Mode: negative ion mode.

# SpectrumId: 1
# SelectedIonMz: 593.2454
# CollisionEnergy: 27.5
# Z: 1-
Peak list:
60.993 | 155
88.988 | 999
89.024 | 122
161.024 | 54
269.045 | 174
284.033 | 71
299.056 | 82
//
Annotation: Ion C26H41O15-; neutral C25H40O13, RDBE 6; structure open.

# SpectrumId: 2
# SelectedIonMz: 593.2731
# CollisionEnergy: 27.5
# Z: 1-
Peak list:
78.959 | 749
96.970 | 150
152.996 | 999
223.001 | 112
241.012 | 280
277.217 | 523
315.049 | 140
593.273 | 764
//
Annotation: lysophosphatidylinositol; LPI 18:3; C27H47O12P; [M-H]-. Double-bond position and branching are not determined.

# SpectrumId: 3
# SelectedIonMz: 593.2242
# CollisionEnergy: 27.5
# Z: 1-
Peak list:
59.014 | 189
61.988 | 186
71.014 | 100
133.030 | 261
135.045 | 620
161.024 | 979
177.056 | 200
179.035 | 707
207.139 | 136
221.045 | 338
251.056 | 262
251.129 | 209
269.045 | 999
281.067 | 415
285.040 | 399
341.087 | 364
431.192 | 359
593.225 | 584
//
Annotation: Ion formula C29H37O13-; adduct and structure open.

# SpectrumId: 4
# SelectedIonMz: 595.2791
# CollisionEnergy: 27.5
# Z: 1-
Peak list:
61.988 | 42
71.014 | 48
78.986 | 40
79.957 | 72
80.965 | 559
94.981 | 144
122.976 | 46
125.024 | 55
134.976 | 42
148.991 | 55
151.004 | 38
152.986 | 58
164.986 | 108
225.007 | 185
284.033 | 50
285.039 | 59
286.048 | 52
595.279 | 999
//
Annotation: Likely formula C27H48O12S ([M-H]-, ion C27H47O12S-).

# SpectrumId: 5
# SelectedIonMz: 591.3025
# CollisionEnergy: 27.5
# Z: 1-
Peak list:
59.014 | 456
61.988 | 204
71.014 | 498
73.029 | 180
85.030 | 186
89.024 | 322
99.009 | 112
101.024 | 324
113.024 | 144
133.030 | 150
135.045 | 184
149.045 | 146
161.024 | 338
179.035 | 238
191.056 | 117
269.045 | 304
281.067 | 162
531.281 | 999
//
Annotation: Ion formula C28H47O13-; adduct and structure open.

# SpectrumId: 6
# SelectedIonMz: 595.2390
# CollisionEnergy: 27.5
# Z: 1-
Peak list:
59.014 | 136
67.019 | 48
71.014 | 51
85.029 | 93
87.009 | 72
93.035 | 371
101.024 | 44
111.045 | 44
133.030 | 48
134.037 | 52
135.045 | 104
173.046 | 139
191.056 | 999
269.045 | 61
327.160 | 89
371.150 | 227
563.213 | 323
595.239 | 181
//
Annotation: Likely formula C29H40O13 ([M-H]-, ion C29H39O13-).

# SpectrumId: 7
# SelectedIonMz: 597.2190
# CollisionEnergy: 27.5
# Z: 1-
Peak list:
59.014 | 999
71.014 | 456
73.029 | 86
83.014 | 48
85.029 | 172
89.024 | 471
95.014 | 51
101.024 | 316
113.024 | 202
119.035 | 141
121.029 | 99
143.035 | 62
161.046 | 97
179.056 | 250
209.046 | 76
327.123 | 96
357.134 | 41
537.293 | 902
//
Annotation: Ion formula C28H37O14-; adduct and structure open.

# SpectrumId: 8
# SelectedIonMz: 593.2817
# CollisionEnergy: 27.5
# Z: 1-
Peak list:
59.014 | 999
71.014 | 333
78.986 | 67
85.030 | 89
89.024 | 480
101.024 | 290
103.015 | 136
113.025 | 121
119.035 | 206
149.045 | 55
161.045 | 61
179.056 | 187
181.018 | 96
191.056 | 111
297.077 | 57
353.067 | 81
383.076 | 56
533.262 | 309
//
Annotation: Ion formula C27H45O14-; adduct and structure open.

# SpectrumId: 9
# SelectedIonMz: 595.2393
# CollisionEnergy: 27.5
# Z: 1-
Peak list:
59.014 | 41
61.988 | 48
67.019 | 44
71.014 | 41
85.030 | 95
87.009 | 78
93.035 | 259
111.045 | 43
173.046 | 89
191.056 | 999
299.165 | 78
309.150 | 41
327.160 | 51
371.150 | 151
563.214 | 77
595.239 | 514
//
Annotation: Likely formula C29H40O13 ([M-H]-, ion C29H39O13-).

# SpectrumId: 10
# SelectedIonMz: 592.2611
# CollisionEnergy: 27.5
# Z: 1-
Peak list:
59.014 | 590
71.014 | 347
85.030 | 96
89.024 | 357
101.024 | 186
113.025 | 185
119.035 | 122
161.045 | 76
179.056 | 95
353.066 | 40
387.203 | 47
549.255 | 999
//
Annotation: Formula only (level 4): ion C26H42NO14-; adduct uncertain.

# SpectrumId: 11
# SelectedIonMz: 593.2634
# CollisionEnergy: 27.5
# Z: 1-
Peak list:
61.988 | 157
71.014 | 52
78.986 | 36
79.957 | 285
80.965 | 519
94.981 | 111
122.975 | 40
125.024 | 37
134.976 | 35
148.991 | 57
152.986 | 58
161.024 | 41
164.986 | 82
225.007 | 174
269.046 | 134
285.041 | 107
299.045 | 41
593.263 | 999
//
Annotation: Ion formula C27H45O12S-; adduct and structure open.

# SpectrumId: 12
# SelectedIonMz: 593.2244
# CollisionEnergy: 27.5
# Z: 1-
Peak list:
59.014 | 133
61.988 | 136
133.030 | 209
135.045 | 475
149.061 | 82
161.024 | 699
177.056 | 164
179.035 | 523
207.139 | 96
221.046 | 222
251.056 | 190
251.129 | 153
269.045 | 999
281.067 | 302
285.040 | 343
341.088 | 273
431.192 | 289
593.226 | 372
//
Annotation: Ion formula C29H37O13-; adduct and structure open.

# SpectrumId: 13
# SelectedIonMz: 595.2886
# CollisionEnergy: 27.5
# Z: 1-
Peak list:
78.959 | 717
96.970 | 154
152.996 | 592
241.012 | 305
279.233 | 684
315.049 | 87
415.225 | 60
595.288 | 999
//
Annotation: Level 3: LPI 18:2 | C27H49O12P | [M-H]-.

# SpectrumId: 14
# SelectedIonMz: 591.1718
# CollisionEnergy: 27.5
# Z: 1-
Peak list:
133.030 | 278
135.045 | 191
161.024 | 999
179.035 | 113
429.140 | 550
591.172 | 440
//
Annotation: Ion formula C28H31O14-; adduct and structure open. Likely class: Cinnamic acids and derivatives.

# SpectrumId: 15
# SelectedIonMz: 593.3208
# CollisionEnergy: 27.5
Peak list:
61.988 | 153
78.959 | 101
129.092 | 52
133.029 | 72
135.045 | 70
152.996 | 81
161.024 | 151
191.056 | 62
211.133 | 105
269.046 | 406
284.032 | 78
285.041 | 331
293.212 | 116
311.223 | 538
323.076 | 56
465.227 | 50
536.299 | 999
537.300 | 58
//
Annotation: No annotation.

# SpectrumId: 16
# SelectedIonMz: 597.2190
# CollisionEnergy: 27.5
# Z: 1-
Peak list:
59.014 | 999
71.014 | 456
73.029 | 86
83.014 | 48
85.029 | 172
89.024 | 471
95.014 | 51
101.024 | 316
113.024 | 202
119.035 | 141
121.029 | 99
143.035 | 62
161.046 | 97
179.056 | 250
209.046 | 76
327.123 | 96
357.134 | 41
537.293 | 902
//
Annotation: Ion formula C28H37O14-; adduct and structure open.

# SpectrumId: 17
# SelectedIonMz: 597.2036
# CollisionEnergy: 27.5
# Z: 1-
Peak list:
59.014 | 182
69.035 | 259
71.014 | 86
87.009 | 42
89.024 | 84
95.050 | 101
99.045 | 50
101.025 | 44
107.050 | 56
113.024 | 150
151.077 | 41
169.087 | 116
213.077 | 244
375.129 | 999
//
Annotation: Ion formula C24H37O17-; adduct and structure open.

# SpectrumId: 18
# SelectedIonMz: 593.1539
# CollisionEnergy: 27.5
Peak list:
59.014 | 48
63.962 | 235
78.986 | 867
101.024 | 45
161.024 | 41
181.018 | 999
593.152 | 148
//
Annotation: Unknown.

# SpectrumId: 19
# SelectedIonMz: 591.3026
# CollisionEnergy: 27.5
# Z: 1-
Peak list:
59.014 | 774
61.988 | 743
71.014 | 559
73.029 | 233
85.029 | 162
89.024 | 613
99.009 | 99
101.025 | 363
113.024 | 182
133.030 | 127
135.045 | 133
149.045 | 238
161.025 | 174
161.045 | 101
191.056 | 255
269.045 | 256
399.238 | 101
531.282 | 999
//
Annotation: Ion formula C28H47O13-; adduct and structure open.

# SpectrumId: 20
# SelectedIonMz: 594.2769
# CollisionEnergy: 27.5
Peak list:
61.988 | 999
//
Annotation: No confident match or formula.

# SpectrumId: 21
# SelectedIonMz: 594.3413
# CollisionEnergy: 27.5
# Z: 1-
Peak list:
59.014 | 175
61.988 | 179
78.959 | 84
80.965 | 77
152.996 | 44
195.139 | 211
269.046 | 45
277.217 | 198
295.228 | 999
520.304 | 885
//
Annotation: Ion formula C28H53NO10P-; adduct and structure open.

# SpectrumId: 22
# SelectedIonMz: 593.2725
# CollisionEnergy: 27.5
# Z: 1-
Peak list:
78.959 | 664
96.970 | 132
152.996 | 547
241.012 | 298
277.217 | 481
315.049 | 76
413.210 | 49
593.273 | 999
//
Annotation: Level 3: LPI 18:3 | C27H47O12P | [M-H]-. Double-bond position and branching are not determined.

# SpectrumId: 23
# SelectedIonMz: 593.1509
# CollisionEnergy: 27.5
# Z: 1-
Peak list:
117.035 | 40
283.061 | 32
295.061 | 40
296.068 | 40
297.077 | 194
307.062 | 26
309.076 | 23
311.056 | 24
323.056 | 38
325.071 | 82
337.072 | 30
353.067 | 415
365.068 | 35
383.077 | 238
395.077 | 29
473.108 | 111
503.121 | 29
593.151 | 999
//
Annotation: [M-H]-, C27H30O15, O=c1cc(-c2ccc(O)cc2)oc2c(C3OC(CO)C(O)C(O)C3O)c(O)c(C3OC(CO)C(O)C(O)C3O)c(O)c12, Vicenin 2 [level 2].

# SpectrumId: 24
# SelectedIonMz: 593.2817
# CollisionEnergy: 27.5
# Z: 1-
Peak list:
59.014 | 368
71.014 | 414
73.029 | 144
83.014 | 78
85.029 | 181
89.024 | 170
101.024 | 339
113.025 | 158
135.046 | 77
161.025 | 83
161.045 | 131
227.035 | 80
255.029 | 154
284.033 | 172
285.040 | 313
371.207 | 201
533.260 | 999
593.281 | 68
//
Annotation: Ion formula C27H45O14-; adduct and structure open.

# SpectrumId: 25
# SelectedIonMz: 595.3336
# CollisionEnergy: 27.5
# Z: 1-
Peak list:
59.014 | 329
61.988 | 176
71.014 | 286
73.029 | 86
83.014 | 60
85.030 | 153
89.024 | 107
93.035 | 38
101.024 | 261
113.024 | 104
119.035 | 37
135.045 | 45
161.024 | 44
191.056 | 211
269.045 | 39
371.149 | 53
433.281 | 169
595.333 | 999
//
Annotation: Ion formula C28H51O13-; adduct and structure open.

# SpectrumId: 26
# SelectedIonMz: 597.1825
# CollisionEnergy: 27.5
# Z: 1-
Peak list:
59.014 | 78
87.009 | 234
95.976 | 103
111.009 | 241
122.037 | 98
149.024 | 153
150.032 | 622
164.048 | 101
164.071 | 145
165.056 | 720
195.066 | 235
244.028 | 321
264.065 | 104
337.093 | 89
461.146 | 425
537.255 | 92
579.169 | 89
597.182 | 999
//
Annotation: Ion formula C27H33O15-; adduct and structure open.

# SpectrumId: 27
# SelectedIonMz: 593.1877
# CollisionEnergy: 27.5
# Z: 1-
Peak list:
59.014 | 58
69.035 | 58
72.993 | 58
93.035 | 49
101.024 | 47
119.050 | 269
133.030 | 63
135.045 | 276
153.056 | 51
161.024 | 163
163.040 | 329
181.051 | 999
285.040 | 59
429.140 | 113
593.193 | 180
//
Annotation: Likely formula C28H34O14 ([M-H]-, ion C28H33O14-).

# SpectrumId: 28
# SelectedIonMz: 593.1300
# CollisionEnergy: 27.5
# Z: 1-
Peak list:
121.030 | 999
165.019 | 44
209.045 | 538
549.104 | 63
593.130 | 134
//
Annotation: Likely formula C30H26O13 ([M-H]-, ion C30H25O13-).
Possible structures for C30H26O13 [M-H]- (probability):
O=C(O)c1ccc(C(=O)OCCOC(=O)c2ccc(C(=O)OCCOC(=O)c3ccc(C(=O)OCCO)cc3)cc2)cc1 0.29
not listed 0.71

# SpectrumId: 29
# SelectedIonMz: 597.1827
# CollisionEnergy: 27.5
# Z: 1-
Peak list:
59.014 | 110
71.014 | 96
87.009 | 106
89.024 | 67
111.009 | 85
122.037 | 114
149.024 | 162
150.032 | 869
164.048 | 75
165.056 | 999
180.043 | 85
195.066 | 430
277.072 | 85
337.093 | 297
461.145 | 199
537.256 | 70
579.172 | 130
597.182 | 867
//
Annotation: Ion formula C27H33O15-; adduct and structure open.
